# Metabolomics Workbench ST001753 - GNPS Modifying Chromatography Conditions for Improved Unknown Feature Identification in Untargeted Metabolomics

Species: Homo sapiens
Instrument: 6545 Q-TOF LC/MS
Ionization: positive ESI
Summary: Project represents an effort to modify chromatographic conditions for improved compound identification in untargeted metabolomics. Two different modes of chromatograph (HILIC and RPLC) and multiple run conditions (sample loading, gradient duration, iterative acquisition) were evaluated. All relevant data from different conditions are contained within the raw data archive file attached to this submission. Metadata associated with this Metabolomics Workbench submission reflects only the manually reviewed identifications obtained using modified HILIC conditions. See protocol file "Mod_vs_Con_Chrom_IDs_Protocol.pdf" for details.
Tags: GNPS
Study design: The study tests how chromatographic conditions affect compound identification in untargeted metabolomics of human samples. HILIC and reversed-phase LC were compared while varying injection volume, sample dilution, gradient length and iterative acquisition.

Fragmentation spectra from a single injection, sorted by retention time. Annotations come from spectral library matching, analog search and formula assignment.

{"spectrum": "F1", "precursorMz": 186.2212, "rtS": 4509, "chargeState": "1+", "peakList": [[186.221, 1.00, "precursor"], [143.086, 0.04], [141.000, 0.01], [130.159, 0.53, "C8H20N+ loss of C4H8"], [128.141, 0.03], [113.953, 0.01], [109.962, 0.02], [86.095, 0.02], [81.952, 0.03], [74.097, 0.23, "C4H12N+ loss of C8H16"], [72.080, 0.01], [57.070, 0.28, "C4H9+ loss of C8H19N"], [41.061, 0.01], [41.039, 0.17, "C3H5+ loss of C9H23N"]]}
Composition C12H28N+; not identified further. Likely class: Organonitrogen compounds. Estimated probability 1.00.

{"spectrum": "F2", "precursorMz": 369.3513, "rtS": 4510, "chargeState": "1+", "peakList": [[369.350, 1.00, "precursor"], [287.272, 0.10, "C21H35+ loss of C6H10"], [259.239, 0.13], [257.226, 0.08, "C19H29+ loss of C8H16"], [247.238, 0.08], [243.208, 0.10], [233.224, 0.11], [219.210, 0.10, "C16H27+ loss of C11H18"], [217.195, 0.10, "C16H25+ loss of C11H20"], [215.177, 0.25], [203.179, 0.11, "C15H23+ loss of C12H22"], [201.162, 0.13], [189.164, 0.23, "C14H21+ loss of C13H24"], [175.147, 0.29, "C13H19+ loss of C14H26"], [173.133, 0.10, "C13H17+ loss of C14H28"], [163.146, 0.14], [161.131, 0.54, "C12H17+"], [149.132, 0.17, "C11H17+"], [147.116, 0.52, "C11H15+"], [135.116, 0.49, "C10H15+"], [133.101, 0.19, "C10H13+"], [123.116, 0.14, "C9H15+"], [121.100, 0.15], [119.085, 0.10, "C9H11+"], [111.117, 0.10, "C8H15+"], [109.101, 0.31, "C8H13+"], [107.084, 0.14], [105.070, 0.09, "C8H9+"], [95.085, 0.37, "C7H11+"], [93.070, 0.12, "C7H9+"], [85.101, 0.09, "C6H13+"], [83.085, 0.10, "C6H11+"], [81.070, 0.31, "C6H9+"], [71.085, 0.12, "C5H11+"], [69.071, 0.15, "C5H9+"], [57.070, 0.19, "C4H9+"]]}
Composition C27H45+; not identified further. Estimated probability 1.00.

{"spectrum": "F3", "precursorMz": 186.2212, "rtS": 4511, "chargeState": "1+", "peakList": [[186.221, 1.00, "precursor"], [131.160, 0.01], [130.158, 0.45, "C8H20N+ loss of C4H8"], [128.142, 0.08, "C8H18N+ loss of C4H10"], [110.967, 0.01], [96.937, 0.01], [86.094, 0.01], [74.097, 0.14, "C4H12N+ loss of C8H16"], [72.082, 0.02], [57.070, 0.43, "C4H9+ loss of C8H19N"], [41.039, 0.12, "C3H5+ loss of C9H23N"]]}
Composition C12H28N+; not identified further. Estimated probability 1.00.

{"spectrum": "F4", "precursorMz": 369.3513, "rtS": 4512, "chargeState": "1+", "peakList": [[369.350, 1.00, "precursor"], [287.274, 0.09, "C21H35+ loss of C6H10"], [259.241, 0.11, "C19H31+ loss of C8H14"], [257.226, 0.12, "C19H29+ loss of C8H16"], [243.209, 0.22, "C18H27+ loss of C9H18"], [233.224, 0.14], [229.193, 0.16], [219.210, 0.09, "C16H27+ loss of C11H18"], [215.179, 0.13, "C16H23+ loss of C11H22"], [205.193, 0.07], [203.179, 0.10, "C15H23+ loss of C12H22"], [201.161, 0.08], [189.163, 0.10, "C14H21+ loss of C13H24"], [187.146, 0.09], [177.162, 0.11, "C13H21+ loss of C14H24"], [175.147, 0.20, "C13H19+ loss of C14H26"], [163.147, 0.11, "C12H19+"], [161.132, 0.52, "C12H17+"], [149.132, 0.15, "C11H17+"], [147.116, 0.39, "C11H15+"], [137.131, 0.07], [135.116, 0.29, "C10H15+"], [133.099, 0.09], [123.117, 0.19, "C9H15+"], [121.100, 0.09, "C9H13+"], [111.116, 0.11, "C8H15+"], [109.101, 0.29, "C8H13+"], [107.085, 0.08, "C8H11+"], [97.101, 0.20, "C7H13+"], [95.086, 0.28, "C7H11+"], [93.070, 0.07, "C7H9+"], [85.101, 0.08, "C6H13+"], [83.086, 0.17, "C6H11+"], [81.070, 0.21, "C6H9+"], [71.085, 0.11, "C5H11+"], [69.070, 0.13, "C5H9+"]]}
Composition C27H45+; not identified further. Likely class: Steroids and steroid derivatives. Estimated probability 1.00.

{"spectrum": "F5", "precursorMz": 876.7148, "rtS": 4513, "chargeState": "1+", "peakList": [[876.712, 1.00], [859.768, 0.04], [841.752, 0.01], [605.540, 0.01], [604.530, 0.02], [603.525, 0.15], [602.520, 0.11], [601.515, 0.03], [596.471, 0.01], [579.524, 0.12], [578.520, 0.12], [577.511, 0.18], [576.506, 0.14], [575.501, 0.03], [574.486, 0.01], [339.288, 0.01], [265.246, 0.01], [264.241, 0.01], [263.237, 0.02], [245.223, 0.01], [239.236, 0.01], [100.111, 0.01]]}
No annotation.

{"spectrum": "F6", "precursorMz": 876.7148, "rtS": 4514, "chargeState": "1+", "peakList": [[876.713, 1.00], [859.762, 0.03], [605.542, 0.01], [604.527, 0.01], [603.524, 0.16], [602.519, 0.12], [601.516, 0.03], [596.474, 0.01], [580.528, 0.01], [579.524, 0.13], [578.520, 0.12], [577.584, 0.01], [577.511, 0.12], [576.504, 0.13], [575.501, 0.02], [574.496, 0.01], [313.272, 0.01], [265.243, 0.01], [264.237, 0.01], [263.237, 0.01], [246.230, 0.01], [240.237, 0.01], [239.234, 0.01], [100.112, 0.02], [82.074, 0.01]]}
No confident match or formula.

{"spectrum": "F7", "precursorMz": 108.0807, "rtS": 4520, "chargeState": "1+", "peakList": [[108.081, 1.00, "precursor"], [92.050, 0.12, "C6H6N+ loss of CH4"], [91.053, 0.05], [81.056, 0.02], [80.049, 0.08, "C5H6N+ loss of C2H4"], [67.054, 0.15, "C5H7+ loss of C2H3N"], [65.039, 0.13, "C5H5+ loss of C2H5N"], [53.039, 0.06], [42.035, 0.08, "C2H4N+ loss of C5H6"], [41.038, 0.09, "C3H5+ loss of C4H5N"]]}
Level 3: C7H9N | [M+H]+ | 2,6-Dimethylpyridine or isomer | Cc1cccc(C)n1

{"spectrum": "F8", "precursorMz": 108.0807, "rtS": 4521, "chargeState": "1+", "peakList": [[108.080, 1.00, "precursor"], [93.055, 0.08], [92.048, 0.05, "C6H6N+ loss of CH4"], [91.053, 0.07, "C7H7+ loss of NH3"], [81.057, 0.05], [80.050, 0.14, "C5H6N+ loss of C2H4"], [79.052, 0.02], [78.040, 0.04], [67.055, 0.33, "C5H7+ loss of C2H3N"], [66.041, 0.02], [65.037, 0.19, "C5H5+ loss of C2H5N"], [63.019, 0.01], [55.054, 0.05, "C4H7+ loss of C3H3N"], [41.039, 0.14, "C3H5+ loss of C4H5N"]]}
Composition C7H10N+; not identified further. Estimated probability 1.00.

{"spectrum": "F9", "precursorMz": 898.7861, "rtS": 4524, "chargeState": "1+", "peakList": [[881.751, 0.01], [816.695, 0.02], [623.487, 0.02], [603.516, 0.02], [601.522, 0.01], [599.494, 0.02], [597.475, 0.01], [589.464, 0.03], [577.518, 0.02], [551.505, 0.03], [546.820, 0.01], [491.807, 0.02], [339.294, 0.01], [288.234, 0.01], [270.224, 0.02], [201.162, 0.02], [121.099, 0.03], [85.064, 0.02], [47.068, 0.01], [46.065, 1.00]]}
Not annotated.

{"spectrum": "F10", "precursorMz": 870.7554, "rtS": 4529, "chargeState": "1+", "peakList": [[870.752, 0.63, "precursor"], [854.727, 0.07], [853.727, 0.28, "C55H97O6+ loss of NH3"], [835.716, 0.01], [601.518, 0.02], [600.506, 0.08], [599.503, 0.55, "C39H67O4+"], [575.500, 0.06, "C37H67O4+"], [574.490, 0.15], [573.488, 1.00, "C37H65O4+"], [572.470, 0.01], [571.472, 0.05, "C37H63O4+"], [339.283, 0.01], [337.272, 0.05, "C21H37O3+"], [317.242, 0.01], [311.255, 0.02], [263.235, 0.06], [261.221, 0.02], [245.227, 0.01], [243.211, 0.01], [163.151, 0.01], [137.131, 0.01], [133.100, 0.01], [123.116, 0.01], [95.085, 0.01], [83.085, 0.01], [81.071, 0.01], [67.053, 0.01]]}
Lipid: TG 52:5 (C55H96O6, [M+NH4]+).

{"spectrum": "F11", "precursorMz": 118.1226, "rtS": 4536, "chargeState": "1+", "peakList": [[118.122, 0.23, "precursor"], [100.112, 0.59, "C6H14N+ loss of H2O"], [88.075, 0.04], [85.943, 0.02], [76.932, 0.04], [74.096, 0.25, "C4H12N+ loss of C2H4O"], [72.936, 0.02], [72.081, 0.61, "C4H10N+ loss of C2H6O"], [70.065, 0.07, "C4H8N+ loss of C2H8O"], [59.930, 0.02], [59.073, 0.29], [58.066, 0.24, "C3H8N+ loss of C3H8O"], [46.066, 0.02, "C2H8N+ loss of C4H8O"], [45.034, 0.46, "C2H5O+ loss of C4H11N"], [44.050, 1.00, "C2H6N+ loss of C4H10O"]]}
[M+H]+ of N,N-Diethylethanolamine (C6H15NO); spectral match. CCN(CC)CCO

{"spectrum": "F12", "precursorMz": 118.1226, "rtS": 4537, "chargeState": "1+", "peakList": [[118.122, 0.23, "precursor"], [100.956, 0.02], [100.112, 0.53, "C6H14N+ loss of H2O"], [90.901, 0.04], [88.074, 0.01], [85.937, 0.03], [76.932, 0.05], [74.097, 0.28, "C4H12N+ loss of C2H4O"], [72.937, 0.05], [72.081, 0.75, "C4H10N+ loss of C2H6O"], [68.942, 0.02], [68.933, 0.02], [67.935, 0.12], [59.073, 0.28], [58.065, 0.14, "C3H8N+ loss of C3H8O"], [57.935, 0.02], [55.934, 0.02], [53.939, 0.02], [46.066, 0.08, "C2H8N+ loss of C4H8O"], [45.034, 0.29, "C2H5O+ loss of C4H11N"], [44.050, 1.00, "C2H6N+ loss of C4H10O"], [42.034, 0.04]]}
Level 2: N,N-Diethylethanolamine | C6H15NO | [M+H]+ | C(O)CN(CC)CC

{"spectrum": "F13", "precursorMz": 894.7537, "rtS": 4542, "chargeState": "1+", "peakList": [[894.748, 1.00, "precursor"], [877.728, 0.11, "C57H97O6+ loss of NH3"], [623.502, 0.10, "C41H67O4+"], [622.490, 0.14], [621.489, 0.16, "C41H65O4+"], [605.554, 0.04], [600.502, 0.07], [599.498, 0.20], [597.484, 0.12, "C39H65O4+"], [595.477, 0.05], [576.508, 0.07, "C37H68O4+•"], [575.501, 0.50, "C37H67O4+"], [573.487, 0.31, "C37H65O4+"], [547.473, 0.08], [375.356, 0.04], [365.254, 0.05], [341.243, 0.07], [335.253, 0.10], [313.272, 0.05, "C19H37O3+"], [285.221, 0.18, "C20H29O+"], [269.222, 0.07], [215.176, 0.06], [213.163, 0.06, "C16H21+"], [205.153, 0.05], [203.178, 0.06], [201.162, 0.08, "C15H21+"], [175.147, 0.05], [171.115, 0.09], [161.131, 0.07], [159.115, 0.05], [133.063, 0.05], [119.087, 0.17], [109.101, 0.05, "C8H13+"], [107.083, 0.04], [105.071, 0.06], [67.055, 0.05, "C5H7+"]]}
triacylglycerol; TG 54:7; C57H96O6; [M+NH4]+.

{"spectrum": "F14", "precursorMz": 369.3513, "rtS": 4543, "chargeState": "1+", "peakList": [[369.350, 1.00, "precursor"], [287.273, 0.15, "C21H35+ loss of C6H10"], [261.258, 0.08, "C19H33+ loss of C8H12"], [259.241, 0.13, "C19H31+ loss of C8H14"], [257.225, 0.18, "C19H29+ loss of C8H16"], [245.225, 0.10, "C18H29+ loss of C9H16"], [243.210, 0.13, "C18H27+ loss of C9H18"], [233.228, 0.13], [229.196, 0.06], [215.178, 0.24, "C16H23+ loss of C11H22"], [203.177, 0.10], [201.162, 0.11], [189.163, 0.16, "C14H21+ loss of C13H24"], [187.147, 0.06, "C14H19+ loss of C13H26"], [175.147, 0.19, "C13H19+ loss of C14H26"], [163.149, 0.13, "C12H19+"], [161.131, 0.91, "C12H17+"], [149.131, 0.29, "C11H17+"], [147.116, 0.63, "C11H15+"], [135.117, 0.38, "C10H15+"], [133.100, 0.16, "C10H13+"], [123.116, 0.14, "C9H15+"], [121.100, 0.09, "C9H13+"], [119.084, 0.12], [111.117, 0.11, "C8H15+"], [109.101, 0.37, "C8H13+"], [107.085, 0.13, "C8H11+"], [105.070, 0.09, "C8H9+"], [97.100, 0.17, "C7H13+"], [95.085, 0.38, "C7H11+"], [85.100, 0.06], [83.086, 0.16, "C6H11+"], [81.070, 0.35, "C6H9+"], [71.086, 0.18, "C5H11+"], [69.070, 0.21, "C5H9+"], [57.070, 0.18, "C4H9+"]]}
Composition C27H45+; not identified further. Estimated probability 1.00.

{"spectrum": "F15", "precursorMz": 369.3513, "rtS": 4545, "chargeState": "1+", "peakList": [[369.350, 1.00, "precursor"], [287.270, 0.09], [259.242, 0.15, "C19H31+ loss of C8H14"], [257.226, 0.07, "C19H29+ loss of C8H16"], [247.240, 0.08, "C18H31+ loss of C9H14"], [245.226, 0.05, "C18H29+ loss of C9H16"], [243.211, 0.14, "C18H27+ loss of C9H18"], [219.210, 0.08, "C16H27+ loss of C11H18"], [215.179, 0.12, "C16H23+ loss of C11H22"], [203.179, 0.09, "C15H23+ loss of C12H22"], [201.163, 0.05, "C15H21+ loss of C12H24"], [189.163, 0.07, "C14H21+ loss of C13H24"], [175.148, 0.33, "C13H19+ loss of C14H26"], [163.147, 0.10], [161.132, 0.49, "C12H17+"], [149.132, 0.17, "C11H17+"], [147.116, 0.41, "C11H15+"], [135.116, 0.40, "C10H15+"], [133.101, 0.12, "C10H13+"], [123.116, 0.12, "C9H15+"], [121.100, 0.11, "C9H13+"], [119.086, 0.10], [111.116, 0.07, "C8H15+"], [109.100, 0.33, "C8H13+"], [107.085, 0.13, "C8H11+"], [105.069, 0.07, "C8H9+"], [97.101, 0.15, "C7H13+"], [95.085, 0.33, "C7H11+"], [93.071, 0.06, "C7H9+"], [85.101, 0.07, "C6H13+"], [83.085, 0.13, "C6H11+"], [81.070, 0.44, "C6H9+"], [71.086, 0.15, "C5H11+"], [69.070, 0.08, "C5H9+"], [57.071, 0.21, "C4H9+"], [55.054, 0.05, "C4H7+"]]}
Composition C27H45+; not identified further. Estimated probability 1.00.

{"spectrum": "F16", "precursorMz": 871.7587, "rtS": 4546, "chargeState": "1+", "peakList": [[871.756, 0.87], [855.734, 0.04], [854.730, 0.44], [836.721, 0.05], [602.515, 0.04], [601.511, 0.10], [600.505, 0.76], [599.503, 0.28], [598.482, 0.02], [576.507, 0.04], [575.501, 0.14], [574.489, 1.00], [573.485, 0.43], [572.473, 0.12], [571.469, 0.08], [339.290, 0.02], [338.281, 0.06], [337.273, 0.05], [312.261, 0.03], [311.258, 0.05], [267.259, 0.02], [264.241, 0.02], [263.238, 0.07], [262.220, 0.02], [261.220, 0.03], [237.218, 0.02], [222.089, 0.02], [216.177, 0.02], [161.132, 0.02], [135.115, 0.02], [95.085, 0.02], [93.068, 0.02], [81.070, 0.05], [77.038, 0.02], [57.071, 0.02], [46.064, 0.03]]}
Not annotated.

{"spectrum": "F17", "precursorMz": 186.2212, "rtS": 4547, "chargeState": "1+", "peakList": [[186.220, 1.00, "precursor"], [140.142, 0.02], [132.939, 0.02], [130.158, 0.46, "C8H20N+ loss of C4H8"], [128.142, 0.03], [109.045, 0.01], [97.925, 0.02], [84.957, 0.02], [84.043, 0.01], [74.096, 0.14, "C4H12N+ loss of C8H16"], [72.082, 0.02], [57.070, 0.49, "C4H9+ loss of C8H19N"], [55.934, 0.02], [55.053, 0.01], [41.039, 0.27, "C3H5+ loss of C9H23N"]]}
Composition C12H28N+; not identified further. Estimated probability 1.00.

{"spectrum": "F18", "precursorMz": 108.0807, "rtS": 4554, "chargeState": "1+", "peakList": [[108.080, 1.00, "precursor"], [93.057, 0.04, "C6H7N+•"], [92.048, 0.07], [80.049, 0.10, "C5H6N+ loss of C2H4"], [79.040, 0.03], [67.054, 0.19, "C5H7+ loss of C2H3N"], [66.044, 0.01], [65.038, 0.11, "C5H5+ loss of C2H5N"], [59.069, 0.01], [55.042, 0.02], [53.038, 0.02], [42.034, 0.04, "C2H4N+ loss of C5H6"], [41.039, 0.04, "C3H5+ loss of C4H5N"]]}
[M+H]+ of C7H9N. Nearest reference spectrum 2,6-Dimethylpyridine, Cc1cccc(C)n1; the fit is partial, so an isomer is as likely.
